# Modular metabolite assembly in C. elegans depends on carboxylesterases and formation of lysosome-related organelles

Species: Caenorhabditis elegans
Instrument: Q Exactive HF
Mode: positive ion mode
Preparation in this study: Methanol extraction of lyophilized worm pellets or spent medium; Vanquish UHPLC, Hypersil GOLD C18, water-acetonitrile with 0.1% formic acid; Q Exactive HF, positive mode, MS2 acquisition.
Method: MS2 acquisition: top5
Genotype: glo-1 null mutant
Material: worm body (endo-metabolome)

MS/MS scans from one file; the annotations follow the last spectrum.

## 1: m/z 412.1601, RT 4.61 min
[115.0393, 100] C5H7O3+
[218.0814, 53] C12H12NO3+
[136.0758, 41] C8H10NO+
[250.1064, 14]
[200.0704, 5] C12H10NO2+
[85.0290, 3]
[87.0445, 3]
[112.9905, 2]
## 2: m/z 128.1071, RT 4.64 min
[86.0970, 100] C5H12N+ (loss of C2H2O)
[69.0706, 56] C5H9+ (loss of C2H5NO)
[128.1070, 54] C7H14NO+ precursor
[55.9352, 22]
[60.0451, 22] C2H6NO+ (loss of C5H8)
[72.0450, 15] C3H6NO+ (loss of C4H8)
[72.9379, 6]
[82.0655, 5] C5H8N+ (loss of C2H6O)
[88.9689, 5]
[113.9641, 3]
[59.9309, 3]
## 3: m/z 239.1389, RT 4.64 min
[239.1389, 100] C12H19N2O3+ precursor
[207.1129, 80] C11H15N2O2+ (loss of CH4O)
[161.1073, 32] C10H13N2+ (loss of C2H6O3)
[221.1286, 30] C12H17N2O2+ (loss of H2O)
[189.1019, 13]
[84.9601, 2]
[149.1073, 2]
[207.0927, 2]
[179.1183, 2]
## 4: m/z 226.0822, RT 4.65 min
[152.0456, 100] C6H6N3O2+ (loss of C3H6O2)
[194.0563, 33] C8H8N3O3+ (loss of CH4O)
[124.0508, 31] C5H6N3O+
[176.0455, 22] C8H6N3O2+ (loss of CH6O2)
[184.0721, 16] C7H10N3O3+ (loss of C2H2O)
[208.0728, 6] C9H10N3O3+ (loss of H2O)
[166.0618, 5] C7H8N3O2+ (loss of C2H4O2)
[170.0562, 2]
## 5: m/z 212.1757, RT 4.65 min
[195.1493, 100] C11H19N2O+ (loss of NH3)
[212.1765, 34] C11H22N3O+ precursor
[72.0815, 17] C4H10N+
[96.0814, 11] C6H10N+
[138.8944, 6]
[65.0066, 6]
[54.0469, 5]
## 6: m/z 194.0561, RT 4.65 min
[152.0455, 100] C6H6N3O2+ (loss of C2H2O)
[124.0507, 80] C5H6N3O+ (loss of C3H2O2)
[194.0563, 54] C8H8N3O3+ precursor
[166.0615, 24] C7H8N3O2+ (loss of CO)
[176.0456, 21] C8H6N3O2+ (loss of H2O)
[170.9138, 9]
[135.0439, 7]
## 7: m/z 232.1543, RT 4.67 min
[85.0290, 100] C4H5O2+
[232.1544, 22] C11H22NO4+ precursor
[173.0810, 16] C8H13O4+ (loss of C3H9N)
[60.0816, 13] C3H10N+
[144.1022, 2] C7H14NO2+ (loss of C4H8O2)
## 8: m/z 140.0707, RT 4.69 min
[98.0605, 100] C5H8NO+ (loss of C2H2O)
[140.0701, 85] C7H10NO2+ precursor
[74.0971, 19]
[116.9725, 17]
[55.0187, 6] C3H3O+ (loss of C4H7NO)
[55.0551, 6] C4H7+ (loss of C3H3NO2)
[111.9688, 4]
[98.9618, 4]
[123.0319, 4]
[70.0658, 3]
[57.9356, 3]
[122.0601, 2]
[70.9426, 2]
[112.0763, 2]
## 9: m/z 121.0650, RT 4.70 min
[121.0651, 100] C8H9O+ precursor
[93.0704, 52] C7H9+ (loss of CO)
[103.0547, 30] C8H7+ (loss of H2O)
[91.0547, 23] C7H7+ (loss of CH2O)
[53.0395, 9] C4H5+ (loss of C4H4O)
[79.0548, 8] C6H7+ (loss of C2H2O)
[105.0703, 6]
[95.0496, 5] C6H7O+ (loss of C2H2)
[84.9599, 3]
[55.0549, 3] C4H7+ (loss of C4H2O)
[55.0188, 2] C3H3O+ (loss of C5H6)
[105.0453, 2]
[61.0379, 2]
[97.8734, 2]
## 10: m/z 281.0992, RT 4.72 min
[136.0619, 100]
[162.0411, 55] C6H4N5O+
[120.0657, 8] C4H10NO3+
[265.0204, 4]
[266.9994, 4]
[73.0476, 3]
[91.0579, 2]
[224.0126, 2]
## 11: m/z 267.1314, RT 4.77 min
[267.1317, 100] C11H20N2NaO4+ precursor
[167.1156, 96] C7H16N2NaO+
[179.1158, 36] C8H16N2NaO+ (loss of C3H4O3)
[180.0997, 8] C8H15NNaO2+ (loss of C3H5NO2)
[193.0166, 6]
[225.1211, 5] C9H18N2NaO3+ (loss of C2H2O)
[202.8576, 4]
## 12: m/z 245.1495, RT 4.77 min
[140.1070, 100] C8H14NO+
[128.1073, 60] C7H14NO+
[84.0814, 49] C5H10N+
[129.1024, 9] C6H13N2O+
[203.1389, 8] C9H19N2O3+ (loss of C2H2O)
[72.0817, 8] C4H10N+
[171.1133, 7] C8H15N2O2+ (loss of C3H6O2)
[227.1394, 7] C11H19N2O3+ (loss of H2O)
[189.1231, 5]
[126.0912, 5] C7H12NO+
[157.1349, 5] C8H17N2O+ (loss of C3H4O3)
[230.0196, 5]
[154.0870, 4] C8H12NO2+ (loss of C3H9NO2)
[172.0962, 4]

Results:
1 (412.1601): Tentative composition C19H26NO9+. (p = 0.88)
2 (128.1071): Ion formula C7H14NO+; adduct and structure open.
3 (239.1389): Ion C12H19N2O3+, likely [M+H]+ of C12H18N2O3; structure open. (p = 0.90)
4 (226.0822): Ion C9H12N3O4+, likely [M+H]+ of C9H11N3O4; structure open. (p = 0.98)
5 (212.1757): Ion C11H22N3O+, likely [M+H]+ of C11H21N3O; structure open.
6 (194.0561): Ion formula C8H8N3O3+; adduct and structure open. (p = 0.99)
7 (232.1543): CAR 4:0, C11H22NO4, [M]+ (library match). Branching and the place of the chain on the backbone are not determined. (acylcarnitine)
8 (140.0707): Ion formula C7H10NO2+; adduct and structure open.
Structure candidates for C7H11NO3 [M+H-H2O]+, most likely first: 2-oxo-1-pyrrolidinepropionate, O=C(O)CCN1CCCC1=O, p=0.44; other, p=0.56
9 (121.0650): Ion formula C8H9O+; adduct and structure open. Class: Benzene and substituted derivatives. (p = 1.00)
10 (281.0992): Ion C10H13N6O4+, likely [M+H]+ of C10H12N6O4; structure open.
Structure candidates for C10H12N6O4 [M+H]+, most likely first: 3-hydroxy-2-(7H-purin-6-ylcarbamoylamino)butanoic acid, CC(O)C(NC(=O)Nc1ncnc2nc[nH]c12)C(=O)O, p=0.44; other, p=0.56
11 (267.1314): Ion formula C11H20N2NaO4+; adduct and structure open. (p = 0.94)
12 (245.1495): Ion C11H21N2O4+, likely [M+H]+ of C11H20N2O4; structure open. (p = 0.94).
Structure candidates for C11H20N2O4 [M+H]+, most likely first: 2-acetamido-6-(propanoylamino)hexanoic acid, CCC(=O)NCCCCC(NC(C)=O)C(=O)O (in silico), p=0.22; other, p=0.78
